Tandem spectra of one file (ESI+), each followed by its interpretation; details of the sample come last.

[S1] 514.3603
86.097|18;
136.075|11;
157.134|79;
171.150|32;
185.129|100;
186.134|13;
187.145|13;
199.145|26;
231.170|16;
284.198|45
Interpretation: Ion C25H48N5O6+, likely [M+H]+ of C25H47N5O6; structure open. Confidence 0.94. RT 221 s.
Annotated peaks: 86.097 = C5H12N+; 136.075 = C6H8N4+•; 157.134 = C8H17N2O+; 171.150 = C9H19N2O+; 185.129 = C9H17N2O2+; 187.145 = C9H19N2O2+; 199.145 = C10H19N2O2+; 284.198 = C14H26N3O3+

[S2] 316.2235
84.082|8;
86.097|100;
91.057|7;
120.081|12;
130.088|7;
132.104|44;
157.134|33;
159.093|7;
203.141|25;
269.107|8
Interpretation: Ion C15H30N3O4+, likely [M+H]+ of C15H29N3O4; structure open. Confidence 0.93. RT 182 s.
Candidates for C15H29N3O4 [M+H]+, with the chance of each: Leu-Ala-Leu, CC(C)CC(N)C(=O)NC(C)C(=O)NC(CC(C)C)C(=O)O 13%; not listed 87%
Annotated peaks: 84.082 = C5H10N+; 86.097 = C5H12N+; 120.081 = C8H10N+; 130.088 = C6H12NO2+; 157.134 = C8H17N2O+; 159.093 = C10H11N2+; 203.141 = C9H19N2O3+

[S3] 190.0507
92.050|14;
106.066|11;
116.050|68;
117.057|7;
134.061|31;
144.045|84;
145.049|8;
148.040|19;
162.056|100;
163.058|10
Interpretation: Ion formula C10H8NO3+; adduct and structure open. Confidence 1.00. RT 94 s.
Annotated peaks: 92.050 = C6H6N+ (loss of C4H2O3); 106.066 = C7H8N+ (loss of C3O3); 116.050 = C8H6N+ (loss of C2H2O3); 134.061 = C8H8NO+ (loss of C2O2); 144.045 = C9H6NO+ (loss of CH2O2); 148.040 = C8H6NO2+ (loss of C2H2O); 162.056 = C9H8NO2+ (loss of CO)

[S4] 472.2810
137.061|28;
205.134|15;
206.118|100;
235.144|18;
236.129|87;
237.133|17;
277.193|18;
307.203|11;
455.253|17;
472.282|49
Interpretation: Ion C26H38N3O5+, likely [M+H]+ of C26H37N3O5; structure open. Class: Phenols. Confidence 0.92. RT 191 s.
Candidates for C26H37N3O5 [M+H]+, with the chance of each: COc1cc(CCC(=O)NCCCN(CCCCN)C(=O)CCc2ccc(O)cc2)ccc1O (in silico) 12%; COc1cc(CCC(=O)N(CCCCN)CCCNC(=O)CCc2ccc(O)cc2)ccc1O (in silico) 5%; not listed 83%
Annotated peaks: 137.061 = C8H9O2+; 205.134 = C12H17N2O+; 206.118 = C12H16NO2+; 235.144 = C13H19N2O2+; 236.129 = C13H18NO3+; 277.193 = C16H25N2O2+; 307.203 = C17H27N2O3+; 472.282 = C26H38N3O5+ precursor

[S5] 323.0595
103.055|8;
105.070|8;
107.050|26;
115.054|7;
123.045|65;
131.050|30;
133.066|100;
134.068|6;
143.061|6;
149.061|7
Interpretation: Ion C15H15O6S+, likely [M+H]+ of C15H14O6S; structure open. Confidence 0.95. RT 219 s.
Candidates for C15H14O6S [M+H]+, with the chance of each: O=S(=O)(O)Oc1ccc(C2COc3cc(O)ccc3C2)cc1 31%; not listed 69%
Annotated peaks: 103.055 = C8H7+; 105.070 = C8H9+; 107.050 = C7H7O+; 115.054 = C9H7+; 123.045 = C7H7O2+; 131.050 = C9H7O+; 133.066 = C9H9O+; 149.061 = C9H9O2+

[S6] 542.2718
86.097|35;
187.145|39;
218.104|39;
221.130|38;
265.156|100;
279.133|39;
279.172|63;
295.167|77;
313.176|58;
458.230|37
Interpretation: Ion C25H40N3O10+, likely [M+H]+ of C25H39N3O10; structure open. Confidence 0.92. RT 185 s.
Candidates for C25H39N3O10 [M+H]+, with the chance of each: CC(C)CC(NC(=O)C(NCC(=O)C(O)C(O)C(O)CO)C(C)O)C(=O)NC(Cc1ccccc1)C(=O)O (in silico) 18%; CCC(C)C(NC(=O)C(NCC(=O)C(O)C(O)C(O)CO)C(C)O)C(=O)NC(Cc1ccccc1)C(=O)O (in silico) 3%; not listed 79%
Annotated peaks: 86.097 = C5H12N+; 187.145 = C9H19N2O2+; 218.104 = C9H16NO5+; 221.130 = C12H17N2O2+; 265.156 = C14H21N2O3+; 279.172 = C15H23N2O3+; 295.167 = C15H23N2O4+; 313.176 = C15H25N2O5+; 458.230 = C24H32N3O6+ (loss of CH8O4)

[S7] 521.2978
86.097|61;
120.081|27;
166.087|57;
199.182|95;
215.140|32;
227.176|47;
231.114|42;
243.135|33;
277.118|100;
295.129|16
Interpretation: Ion C26H41N4O7+, likely [M+H]+ of C26H40N4O7; structure open. Confidence 0.98. RT 219 s.
Candidates for C26H40N4O7 [M+H]+, with the chance of each: CCC(C)C(N)C(=O)NC(C(=O)NC(CCC(=O)O)C(=O)NC(Cc1ccccc1)C(=O)O)C(C)CC (in silico) 11%; CCC(C)C(N)C(=O)NC(CC(C)C)C(=O)NC(CCC(=O)O)C(=O)NC(Cc1ccccc1)C(=O)O (in silico) 4%; CCC(C)C(NC(=O)C(N)CC(C)C)C(=O)NC(CCC(=O)O)C(=O)NC(Cc1ccccc1)C(=O)O (in silico) 4%; not listed 81%
Annotated peaks: 86.097 = C5H12N+; 120.081 = C8H10N+; 166.087 = C9H12NO2+; 199.182 = C11H23N2O+; 215.140 = C10H19N2O3+; 227.176 = C12H23N2O2+; 231.114 = C13H15N2O2+; 243.135 = C11H19N2O4+; 277.118 = C14H17N2O4+

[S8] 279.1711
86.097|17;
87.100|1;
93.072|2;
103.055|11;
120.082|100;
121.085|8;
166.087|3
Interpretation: Ion formula C15H23N2O3+; adduct and structure open. Confidence 1.00. RT 180 s.
Annotated peaks: 86.097 = C5H12N+; 103.055 = C8H7+; 120.082 = C8H10N+

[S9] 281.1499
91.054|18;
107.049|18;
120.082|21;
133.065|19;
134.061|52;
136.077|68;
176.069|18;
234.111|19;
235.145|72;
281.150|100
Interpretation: Ion C14H21N2O4+, likely [M+H]+ of C14H20N2O4; structure open. Confidence 0.78. RT 37 s.
Candidates for C14H20N2O4 [M+H]+, with the chance of each: CCCNCC(=O)NC(Cc1ccc(O)cc1)C(=O)O 11%; CC(C)NCC(=O)NC(Cc1ccc(O)cc1)C(=O)O 8%; 2-(5-aminopentanoylamino)-3-(4-hydroxyphenyl)propanoic acid, NCCCCC(=O)NC(Cc1ccc(O)cc1)C(=O)O 7%; not listed 74%
Annotated peaks: 91.054 = C7H7+; 107.049 = C7H7O+; 120.082 = C8H10N+; 133.065 = C9H9O+; 134.061 = C8H8NO+; 136.077 = C8H10NO+; 235.145 = C13H19N2O2+ (loss of CH2O2); 281.150 = C14H21N2O4+ precursor

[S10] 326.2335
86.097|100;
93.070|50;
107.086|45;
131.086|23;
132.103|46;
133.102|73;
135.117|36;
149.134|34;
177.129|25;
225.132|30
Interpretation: Ion formula C18H32NO4+; adduct and structure open. Class: Carboxylic acids and derivatives. Confidence 1.00. RT 285 s.
Candidates for C18H31NO4 [M+H]+, with the chance of each: N-<9,10-dihydrojasmonoyl>-(S)-isoleucine, CCCCCC1C(=O)CCC1CC(=O)NC(C(=O)O)C(C)CC 21%; not listed 79%
Annotated peaks: 86.097 = C5H12N+; 93.070 = C7H9+; 107.086 = C8H11+; 131.086 = C10H11+; 132.103 = C6H14NO2+; 133.102 = C10H13+; 135.117 = C10H15+; 149.134 = C11H17+; 177.129 = C12H17O+

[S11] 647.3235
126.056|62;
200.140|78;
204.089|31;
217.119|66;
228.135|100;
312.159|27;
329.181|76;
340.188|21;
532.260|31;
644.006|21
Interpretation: Ion C27H47N6O12+, likely [M+H]+ of C27H46N6O12; structure open. Confidence 0.98. RT 125 s.
Candidates for C27H46N6O12 [M+H]+, with the chance of each: CC(=O)NC1C(NC(=O)CC(N)C(=O)NC(CC(C)C)C(=O)NC(C(=O)N2CCCC2C(=O)O)C(C)O)OC(CO)C(O)C1O (in silico) 14%; not listed 86%
Annotated peaks: 126.056 = C6H8NO2+; 200.140 = C9H18N3O2+; 217.119 = C9H17N2O4+; 228.135 = C10H18N3O3+; 340.188 = C16H26N3O5+

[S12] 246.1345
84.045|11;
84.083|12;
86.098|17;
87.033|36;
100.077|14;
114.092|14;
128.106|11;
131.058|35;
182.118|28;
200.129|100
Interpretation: Ion formula C11H20NO5+; adduct and structure open. Confidence 0.99. RT 24 s.
Annotated peaks: 84.045 = C4H6NO+; 86.098 = C5H12N+; 114.092 = C6H12NO+; 182.118 = C10H16NO2+ (loss of CH2O2 + H2O); 200.129 = C10H18NO3+ (loss of CH2O2)

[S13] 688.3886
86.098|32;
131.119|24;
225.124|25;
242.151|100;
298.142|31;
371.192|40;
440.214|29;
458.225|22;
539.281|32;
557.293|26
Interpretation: Ion C30H54N7O11+, likely [M+H]+ of C30H53N7O11; structure open. Confidence 0.95. RT 188 s.
Annotated peaks: 86.098 = C5H12N+; 131.119 = C6H15N2O+; 225.124 = C11H17N2O3+; 242.151 = C11H20N3O3+; 539.281 = C21H41N5O11+•; 557.293 = C24H41N6O9+

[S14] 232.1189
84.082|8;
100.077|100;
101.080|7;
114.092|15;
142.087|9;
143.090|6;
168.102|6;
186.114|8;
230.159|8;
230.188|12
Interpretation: Ion formula C10H18NO5+; adduct and structure open. Confidence 0.91. RT 19 s.
Annotated peaks: 84.082 = C5H10N+; 100.077 = C5H10NO+; 114.092 = C6H12NO+; 142.087 = C7H12NO2+ (loss of C3H6O3); 168.102 = C9H14NO2+ (loss of CH2O2 + H2O); 186.114 = C9H16NO3+ (loss of CH2O2)

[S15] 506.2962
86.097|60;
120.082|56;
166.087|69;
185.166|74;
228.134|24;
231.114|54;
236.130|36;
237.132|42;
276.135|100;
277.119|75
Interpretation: Ion C25H40N5O6+, likely [M+H]+ of C25H39N5O6; structure open. Class: Polypeptides. Confidence 0.92. RT 195 s.
Candidates for C25H39N5O6 [M+H]+, with the chance of each: CCC(C)C(N)C(=O)NC(C(=O)NC(CCC(N)=O)C(=O)NC(Cc1ccccc1)C(=O)O)C(C)C (in silico) 20%; not listed 80%
Annotated peaks: 86.097 = C5H12N+; 120.082 = C8H10N+; 166.087 = C9H12NO2+; 185.166 = C10H21N2O+; 231.114 = C13H15N2O2+; 236.130 = C13H18NO3+; 276.135 = C14H18N3O3+; 277.119 = C14H17N2O4+

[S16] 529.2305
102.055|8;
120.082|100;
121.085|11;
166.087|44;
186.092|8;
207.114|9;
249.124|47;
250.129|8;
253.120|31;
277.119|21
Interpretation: Ion C26H33N4O8+, likely [M+H]+ of C26H32N4O8; structure open. Confidence 0.98. RT 188 s.
Candidates for C26H32N4O8 [M+H]+, with the chance of each: NC(Cc1ccccc1)C(=O)NC(CCC(=O)O)C(=O)NC(CO)C(=O)NC(Cc1ccccc1)C(=O)O (in silico) 22%; not listed 78%
Annotated peaks: 102.055 = C4H8NO2+; 120.082 = C8H10N+; 166.087 = C9H12NO2+; 186.092 = C12H12NO+; 207.114 = C11H15N2O2+; 249.124 = C13H17N2O3+; 253.120 = C12H17N2O4+; 277.119 = C14H17N2O4+

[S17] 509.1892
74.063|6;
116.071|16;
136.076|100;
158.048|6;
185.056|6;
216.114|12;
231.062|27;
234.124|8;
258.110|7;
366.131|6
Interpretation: Ion C22H29N4O10+, likely [M+H]+ of C22H28N4O10; structure open. Confidence 0.93. RT 108 s.
Candidates for C22H28N4O10 [M+H]+, with the chance of each: NC(CC(=O)O)C(=O)NC(CC(=O)O)C(=O)NC(Cc1ccc(O)cc1)C(=O)N1CCCC1C(=O)O (in silico) 19%; not listed 81%
Annotated peaks: 116.071 = C5H10NO2+; 136.076 = C8H10NO+; 185.056 = C7H9N2O4+; 216.114 = C12H14N3O+; 231.062 = C8H11N2O6+; 234.124 = C12H16N3O2+; 258.110 = C10H16N3O5+; 366.131 = C16H20N3O7+

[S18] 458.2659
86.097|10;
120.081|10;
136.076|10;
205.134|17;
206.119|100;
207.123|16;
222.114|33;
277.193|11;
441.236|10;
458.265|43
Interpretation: Ion C25H36N3O5+, likely [M+H]+ of C25H35N3O5; structure open. Confidence 0.95. RT 175 s.
Candidates for C25H35N3O5 [M+H]+, with the chance of each: NCCCCN(CCCNC(=O)CCc1ccc(O)cc1)C(=O)CCc1ccc(O)c(O)c1 (in silico) 10%; NCCCCN(CCCNC(=O)CCc1ccc(O)c(O)c1)C(=O)CCc1ccc(O)cc1 (in silico) 6%; not listed 84%
Annotated peaks: 86.097 = C5H12N+; 120.081 = C8H10N+; 136.076 = C8H10NO+; 205.134 = C12H17N2O+; 206.119 = C12H16NO2+; 222.114 = C12H16NO3+; 277.193 = C16H25N2O2+; 458.265 = C25H36N3O5+ precursor

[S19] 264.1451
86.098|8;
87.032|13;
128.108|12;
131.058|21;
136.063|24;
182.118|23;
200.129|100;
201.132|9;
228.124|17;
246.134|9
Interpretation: Ion C11H22NO6+, likely [M+H]+ of C11H21NO6; structure open. Confidence 0.99. RT 22 s.
Candidates for C11H21NO6 [M+H]+, with the chance of each: CC(C)CC(NCC(=O)C(O)C(O)CO)C(=O)O 19%; CC(C)CC(NCC1(O)OCC(O)C1O)C(=O)O (in silico) 16%; not listed 65%
Annotated peaks: 86.098 = C5H12N+; 128.108 = C7H14NO+; 182.118 = C10H16NO2+ (loss of CH6O4); 200.129 = C10H18NO3+ (loss of CH2O2 + H2O); 228.124 = C11H18NO4+ (loss of 2 H2O); 246.134 = C11H20NO5+ (loss of H2O)

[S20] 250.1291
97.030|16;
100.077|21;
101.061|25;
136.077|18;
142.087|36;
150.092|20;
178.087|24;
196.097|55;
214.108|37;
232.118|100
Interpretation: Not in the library, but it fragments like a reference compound (CC(CO)NC(C=O)C(O)C(O)C(O)CO) offset by +12.0000 = +C. Likely C10H19NO6, observed as [M+H]+. Treat the relationship as a lead only. RT 15 s.
Annotated peaks: 97.030 = C5H5O2+; 100.077 = C5H10NO+; 136.077 = C8H10NO+; 142.087 = C7H12NO2+; 150.092 = C9H12NO+; 178.087 = C10H12NO2+ (loss of H8O4); 196.097 = C10H14NO3+ (loss of 3 H2O); 214.108 = C10H16NO4+ (loss of 2 H2O); 232.118 = C10H18NO5+ (loss of H2O)

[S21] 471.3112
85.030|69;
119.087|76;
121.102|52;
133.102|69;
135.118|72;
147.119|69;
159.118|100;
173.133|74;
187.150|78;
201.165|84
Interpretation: Ion formula C29H43O5+; adduct and structure open. Confidence 1.00. RT 294 s.
Annotated peaks: 85.030 = C4H5O2+; 121.102 = C9H13+; 133.102 = C10H13+; 135.118 = C10H15+; 159.118 = C12H15+; 173.133 = C13H17+; 187.150 = C14H19+; 201.165 = C15H21+

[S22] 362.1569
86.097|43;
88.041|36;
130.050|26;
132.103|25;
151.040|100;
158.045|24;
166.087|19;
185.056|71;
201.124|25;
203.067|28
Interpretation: Ion C14H24N3O8+, likely [M+H]+ of C14H23N3O8; structure open. Confidence 0.96. RT 46 s.
Candidates for C14H23N3O8 [M+H]+, with the chance of each: Asp-Asp-Ile, CCC(C)C(NC(=O)C(CC(=O)O)NC(=O)C(N)CC(=O)O)C(=O)O 16%; Asp-Asp-Leu, CC(C)CC(NC(=O)C(CC(=O)O)NC(=O)C(N)CC(=O)O)C(=O)O 11%; not listed 73%
Annotated peaks: 86.097 = C5H12N+; 88.041 = C3H6NO2+; 130.050 = C5H8NO3+; 132.103 = C6H14NO2+; 151.040 = C8H7O3+; 158.045 = C6H8NO4+; 166.087 = C9H12NO2+; 185.056 = C7H9N2O4+; 201.124 = C9H17N2O3+; 203.067 = C7H11N2O5+

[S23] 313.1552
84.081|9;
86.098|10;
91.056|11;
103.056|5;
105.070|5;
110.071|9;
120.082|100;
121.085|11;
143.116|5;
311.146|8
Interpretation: Phe-Phe, NC(Cc1ccccc1)C(=O)NC(Cc1ccccc1)C(=O)O or a close isomer (C18H20N2O3, [M+H]+). Confidence 0.91. RT 192 s.
Candidates for C18H20N2O3 [M+H]+, with the chance of each: Phe-Phe, NC(Cc1ccccc1)C(=O)NC(Cc1ccccc1)C(=O)O 91%; not listed 9%
Annotated peaks: 84.081 = C5H10N+; 91.056 = C7H7+; 103.056 = C8H7+; 105.070 = C8H9+; 120.082 = C8H10N+

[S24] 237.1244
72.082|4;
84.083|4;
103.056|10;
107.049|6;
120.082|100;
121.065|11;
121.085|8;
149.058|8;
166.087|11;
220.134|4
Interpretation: Ion C12H17N2O3+, likely [M+H]+ of C12H16N2O3; structure open. Confidence 0.94. RT 55 s.
Candidates for C12H16N2O3 [M+H]+, with the chance of each: 2-(ethylcarbamoylamino)-3-phenylpropanoic acid, CCNC(=O)NC(Cc1ccccc1)C(=O)O 14%; Ala-phe, CC(N)C(=O)NC(Cc1ccccc1)C(=O)O 11%; beta-Ala-Phe, NCCC(=O)NC(Cc1ccccc1)C(=O)O 5%; not listed 70%
Annotated peaks: 107.049 = C7H7O+; 120.082 = C8H10N+; 121.065 = C8H9O+; 166.087 = C9H12NO2+ (loss of C3H5NO)

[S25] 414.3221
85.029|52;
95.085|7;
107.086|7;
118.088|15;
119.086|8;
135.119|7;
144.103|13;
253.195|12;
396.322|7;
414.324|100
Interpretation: [M+H]+ of CAR 16:1;O, C23H43NO5 (rule-based lipid annotation). RT 300 s.
Annotated peaks: 85.029 = C4H5O2+; 95.085 = C7H11+; 107.086 = C8H11+; 118.088 = C5H12NO2+; 119.086 = C9H11+; 144.103 = C7H14NO2+; 414.324 = C23H44NO5+ precursor

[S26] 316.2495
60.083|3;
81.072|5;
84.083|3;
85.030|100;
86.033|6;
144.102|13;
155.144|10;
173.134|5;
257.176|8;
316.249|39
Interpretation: [M+H]+ of CAR 10:0, C17H33NO4; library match, given at the level the spectrum supports. RT 292 s.
Annotated peaks: 144.102 = C7H14NO2+; 155.144 = C10H19O+; 257.176 = C14H25O4+ (loss of C3H9N); 316.249 = C17H34NO4+ precursor

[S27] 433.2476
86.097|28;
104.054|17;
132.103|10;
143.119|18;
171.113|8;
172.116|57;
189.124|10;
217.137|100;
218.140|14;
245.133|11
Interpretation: Ion C19H37N4O5S+, likely [M+H]+ of C19H36N4O5S; structure open. Confidence 0.93. RT 213 s.
Annotated peaks: 86.097 = C5H12N+; 104.054 = C4H10NS+; 132.103 = C6H14NO2+; 143.119 = C7H15N2O+; 172.116 = C9H18NS+; 189.124 = C8H17N2O3+; 217.137 = C10H21N2OS+; 245.133 = C11H21N2O2S+

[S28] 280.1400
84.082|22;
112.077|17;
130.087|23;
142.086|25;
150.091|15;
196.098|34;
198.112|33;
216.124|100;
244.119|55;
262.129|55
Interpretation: Ion C11H22NO7+, likely [M+H]+ of C11H21NO7; structure open. Confidence 0.96. RT 18 s.
Annotated peaks: 84.082 = C5H10N+; 112.077 = C6H10NO+; 130.087 = C6H12NO2+; 142.086 = C7H12NO2+; 196.098 = C10H14NO3+ (loss of CH8O4); 216.124 = C10H18NO4+ (loss of CH2O2 + H2O); 244.119 = C11H18NO5+ (loss of 2 H2O); 262.129 = C11H20NO6+ (loss of H2O)

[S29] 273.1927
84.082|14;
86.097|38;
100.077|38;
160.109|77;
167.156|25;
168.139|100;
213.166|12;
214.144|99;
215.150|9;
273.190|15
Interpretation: Ion C12H25N4O3+, likely [M+H]+ of C12H24N4O3; structure open. Class: Carboxylic acids and derivatives. Confidence 0.96. RT 142 s.
Candidates for C12H24N4O3 [M+H]+, with the chance of each: CCC(C)C(NC(=O)CCCCNC(=N)N)C(=O)O (in silico) 18%; CC(C)CC(NC(=O)CCCCNC(=N)N)C(=O)O (in silico) 4%; not listed 78%
Annotated peaks: 86.097 = C5H12N+; 100.077 = C5H10NO+; 160.109 = C6H14N3O2+; 168.139 = C10H18NO+; 214.144 = C11H20NO3+ (loss of CH5N3); 273.190 = C12H25N4O3+ precursor

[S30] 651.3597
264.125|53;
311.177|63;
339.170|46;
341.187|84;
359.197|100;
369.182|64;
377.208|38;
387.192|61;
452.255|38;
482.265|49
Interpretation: Ion C32H51N4O10+, likely [M+H]+ of C32H50N4O10; structure open. Confidence 0.94. RT 225 s.
Candidates for C32H50N4O10 [M+H]+, with the chance of each: CC(C)CC(NC(=O)C(Cc1ccccc1)NCC(=O)C(O)C(O)C(O)CO)C(=O)NC(CC(C)C)C(=O)N1CCCC1C(=O)O (in silico) 18%; not listed 82%
Annotated peaks: 264.125 = C14H18NO4+; 311.177 = C19H23N2O2+; 339.170 = C20H23N2O3+; 341.187 = C20H25N2O3+; 359.197 = C20H27N2O4+; 369.182 = C21H25N2O4+; 377.208 = C20H29N2O5+; 387.192 = C21H27N2O5+; 452.255 = C23H36N2O7+•; 482.265 = C24H38N2O8+•

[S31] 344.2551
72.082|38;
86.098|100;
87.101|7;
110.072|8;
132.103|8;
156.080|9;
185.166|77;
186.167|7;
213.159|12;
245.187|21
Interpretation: Ion C17H34N3O4+, likely [M+H]+ of C17H33N3O4; structure open. Confidence 0.92. RT 191 s.
Annotated peaks: 72.082 = C4H10N+; 86.098 = C5H12N+; 110.072 = C5H8N3+; 132.103 = C6H14NO2+; 185.166 = C10H21N2O+; 245.187 = C12H25N2O3+ (loss of C5H9NO)

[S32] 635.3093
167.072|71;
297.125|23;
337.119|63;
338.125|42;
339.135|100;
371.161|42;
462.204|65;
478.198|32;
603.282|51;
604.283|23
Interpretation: Ion C34H43N4O8+, likely [M+H]+ of C34H42N4O8; structure open. Confidence 0.95. RT 260 s.
Candidates for C34H42N4O8 [M+H]+, with the chance of each: CCC1=C(C)C(Cc2[nH]c(C3c4[nH]c(CC5NC(=O)C(C)=C5CCO)c(C)c4C(=O)C3C(=O)OC)c(CCC(=O)O)c2C)NC1=O (in silico) 21%; not listed 79%
Annotated peaks: 167.072 = C9H11O3+; 297.125 = C17H17N2O3+; 337.119 = C19H17N2O4+; 338.125 = C16H20NO7+; 339.135 = C19H19N2O4+; 371.161 = C20H23N2O5+; 462.204 = C26H28N3O5+; 478.198 = C26H28N3O6+; 603.282 = C33H39N4O7+ (loss of CH4O)

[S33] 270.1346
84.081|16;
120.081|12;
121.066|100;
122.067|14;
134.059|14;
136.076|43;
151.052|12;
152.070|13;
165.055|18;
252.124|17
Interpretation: Ion formula C13H20NO5+; adduct and structure open. Confidence 0.97. RT 26 s.
Annotated peaks: 84.081 = C5H10N+; 120.081 = C8H10N+; 121.066 = C8H9O+; 136.076 = C8H10NO+; 152.070 = C8H10NO2+; 165.055 = C9H9O3+; 252.124 = C13H18NO4+ (loss of H2O)

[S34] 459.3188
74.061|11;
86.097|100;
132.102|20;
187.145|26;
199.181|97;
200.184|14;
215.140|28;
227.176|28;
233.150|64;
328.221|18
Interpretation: Ion C22H43N4O6+, likely [M+H]+ of C22H42N4O6; structure open. Class: Polypeptides. Confidence 0.99. RT 214 s.
Annotated peaks: 74.061 = C3H8NO+; 86.097 = C5H12N+; 132.102 = C6H14NO2+; 187.145 = C9H19N2O2+; 199.181 = C11H23N2O+; 215.140 = C10H19N2O3+; 227.176 = C12H23N2O2+; 233.150 = C10H21N2O4+

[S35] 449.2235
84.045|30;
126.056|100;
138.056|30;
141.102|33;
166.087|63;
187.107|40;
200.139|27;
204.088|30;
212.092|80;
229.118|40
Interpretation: Ion C18H33N4O9+, likely [M+H]+ of C18H32N4O9; structure open. Confidence 0.96. RT 34 s.
Candidates for C18H32N4O9 [M+H]+, with the chance of each: CC(=O)NC1C(NC(=O)CC(N)C(=O)NC(CC(C)C)C(=O)O)OC(CO)C(O)C1O (in silico) 12%; CCC(C)C(NC(=O)C(N)CC(=O)NC1OC(CO)C(O)C(O)C1NC(C)=O)C(=O)O (in silico) 5%; not listed 83%
Annotated peaks: 84.045 = C4H6NO+; 126.056 = C6H8NO2+; 138.056 = C7H8NO2+; 141.102 = C7H13N2O+; 166.087 = C9H12NO2+; 200.139 = C9H18N3O2+; 204.088 = C8H14NO5+; 212.092 = C10H14NO4+

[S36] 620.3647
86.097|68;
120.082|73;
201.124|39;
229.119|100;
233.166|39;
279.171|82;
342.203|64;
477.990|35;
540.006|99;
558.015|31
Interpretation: Ion C31H50N5O8+, likely [M+H]+ of C31H49N5O8; structure open. Confidence 0.92. RT 252 s.
Annotated peaks: 86.097 = C5H12N+; 120.082 = C8H10N+; 201.124 = C9H17N2O3+; 229.119 = C10H17N2O4+; 233.166 = C14H21N2O+; 279.171 = C15H23N2O3+; 342.203 = C16H28N3O5+

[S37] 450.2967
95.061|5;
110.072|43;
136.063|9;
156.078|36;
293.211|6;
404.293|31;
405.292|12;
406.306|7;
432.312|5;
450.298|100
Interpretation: Ion C24H40N3O5+, likely [M+H]+ of C24H39N3O5; structure open. Class: Carboxylic acids and derivatives. Confidence 0.77. RT 249 s.
Annotated peaks: 95.061 = C5H7N2+; 110.072 = C5H8N3+; 156.078 = C6H10N3O2+; 404.293 = C23H38N3O3+ (loss of CH2O2); 406.306 = C23H40N3O3+ (loss of CO2); 450.298 = C24H40N3O5+ precursor

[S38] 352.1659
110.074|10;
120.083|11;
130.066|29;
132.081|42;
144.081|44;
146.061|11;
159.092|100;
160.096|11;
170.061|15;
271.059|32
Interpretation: [M+H]+ of C20H21N3O3. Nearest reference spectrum Trp-Phe, NC(Cc1c[nH]c2ccccc12)C(=O)NC(Cc1ccccc1)C(=O)O; the fit is partial, so an isomer is as likely. RT 207 s.
Annotated peaks: 130.066 = C9H8N+; 132.081 = C9H10N+; 144.081 = C10H10N+; 146.061 = C9H8NO+; 159.092 = C10H11N2+; 170.061 = C11H8NO+

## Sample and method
Organism: Mus musculus
MS platform: maXis
This injection: extract: 50% methanol; material: feces; time: day 11; sex: male; health: unhealthy (Salmonella infected); treatment: Salmonella infection; method: C18 reverse phase, positive ESI, Bruker maXis Impact
Title: SEED - Mouse Fecal Samples
MassIVE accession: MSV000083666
